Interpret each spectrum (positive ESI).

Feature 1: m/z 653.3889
+++ 50-100%: 455.3152 [C29H43O4+], 485.3259 [C30H45O5+], 503.3364 [C30H47O6+]
++ 10-50%: 97.0288 [C5H5O2+], 115.0391 [C5H7O3+], 133.0496 [C5H9O4+], 187.1481 [C14H19+], 203.1429 [C14H19O+], 449.3053, 467.3147, 521.3467 [C30H49O7+]
+ 0-10%: 521.2350, 587.2542, 587.3577 [C34H51O8+]
-> C35H57O11+; most likely C35H56O11 as [M+H]+. No structure assigned. Estimated probability 0.99. Retention time: 316 s.

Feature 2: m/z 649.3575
+++ 50-100%: 187.1480 [C14H19+]
++ 10-50%: 73.0290 [C3H5O2+], 199.1479 [C15H19+], 201.1638 [C15H21+], 203.1430 [C14H19O+], 213.1634 [C16H21+], 309.2570 [C23H33+], 407.2947 [C28H39O2+], 417.2776, 435.2892 [C29H39O3+], 437.3058 [C29H41O3+], 453.2991 [C29H41O4+], 481.2946 [C30H41O5+], 601.3359 [C34H49O9+]
-> C35H53O11+; most likely C35H52O11 as [M+H]+. No structure assigned. Estimated probability 0.94. Retention time: 318 s.

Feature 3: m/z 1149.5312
+++ 50-100%: 189.0756 [C8H13O5+], 517.3156 [C30H45O7+]
++ 10-50%: 111.0443 [C6H7O2+], 129.0546 [C6H9O3+], 171.0651 [C8H11O4+], 187.1480 [C14H19+], 435.2892 [C29H39O3+], 453.2995 [C29H41O4+], 455.3151 [C29H43O4+], 469.2949 [C29H41O5+], 499.3048 [C30H43O6+]
+ 0-10%: 203.1431 [C14H19O+], 481.2947 [C30H41O5+], 649.3580 [C35H53O11+]
-> C54H85O26+; most likely C54H84O26 as [M+H]+. No structure assigned. Estimated probability 0.95. Retention time: 320 s.

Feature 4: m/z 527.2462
+++ 50-100%: 527.2460 [C24H40NaO11+ precursor]
++ 10-50%: 289.0527 [C9H14NaO9+], 465.2455 [C23H38NaO8+], 483.2560 [C23H40NaO9+], 509.2355 [C24H38NaO10+]
+ 0-10%: 245.0630 [C8H14NaO7+], 261.1822 [C15H26NaO2+], 271.0424, 279.1928 [C15H28NaO3+], 423.2345 [C21H36NaO7+], 441.2453 [C21H38NaO8+]
-> C24H40NaO11+; most likely C24H40O11 as [M+Na]+. No structure assigned. Estimated probability 0.74. Retention time: 322 s.

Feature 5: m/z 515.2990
+++ 50-100%: 353.2293, 453.2994
++ 10-50%: 95.0858 [C7H11+], 203.1430 [C14H19O+], 407.2932 [C26H38F3+], 409.3095, 421.2729, 423.2886, 435.2873 [C27H38F3O+], 451.2834 [C27H38F3O2+], 467.2780 [C27H38F3O3+], 471.3106 [C27H42F3O3+], 497.2891 [C28H40F3O4+]
+ 0-10%: 217.1581 [C15H21O+]
-> The ion is best explained as C28H42F3O5+. Retention time: 327 s.

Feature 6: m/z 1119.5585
+++ 50-100%: 171.0650 [C8H11O4+], 189.0755 [C8H13O5+]
++ 10-50%: 83.0497 [C5H7O+], 85.0289 [C4H5O2+], 111.0443 [C6H7O2+], 451.3198 [C30H43O3+], 469.3317 [C30H45O4+], 487.3427 [C30H47O5+]
+ 0-10%: 97.0288 [C5H5O2+], 127.0389 [C6H7O3+], 129.0547 [C6H9O3+], 187.1481 [C14H19+], 203.1431 [C14H19O+], 303.1071 [C13H19O8+]
-> C54H87O24+; most likely C54H86O24 as [M+H]+. No structure assigned. Estimated probability 0.91. Retention time: 327 s.

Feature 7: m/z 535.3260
+++ 50-100%: 187.1480 [C14H19+], 203.1430 [C14H19O+], 455.3152 [C29H43O4+], 469.2944 [C29H41O5+], 517.3153 [C30H45O7+]
++ 10-50%: 201.1636 [C15H21+], 205.1586 [C14H21O+], 217.1585 [C15H21O+], 407.2950 [C28H39O2+], 435.2890 [C29H39O3+], 453.2992 [C29H41O4+], 481.2945 [C30H41O5+], 487.3044 [C29H43O6+], 499.3054 [C30H43O6+]
-> Ion formula C30H47O8+; adduct and structure open. Estimated probability 1.00. Retention time: 328 s.

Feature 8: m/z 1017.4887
+++ 50-100%: 171.0650 [C8H11O4+], 189.0756 [C8H13O5+]
++ 10-50%: 83.0497 [C5H7O+], 85.0289 [C4H5O2+], 111.0443 [C6H7O2+], 455.3152 [C29H43O4+], 469.2943 [C29H41O5+], 499.3047 [C30H43O6+], 517.3157 [C30H45O7+]
+ 0-10%: 97.0288 [C5H5O2+], 127.0390 [C6H7O3+], 129.0547 [C6H9O3+], 187.1479 [C14H19+], 453.2990 [C29H41O4+]
-> Ion formula C49H77O22+; adduct and structure open. Estimated probability 0.97. Retention time: 329 s.

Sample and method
Species: Platycodon grandiflorus
MS platform: Orbitrap Fusion
Setting: botanical garden, adult live plants
Material: flower
Data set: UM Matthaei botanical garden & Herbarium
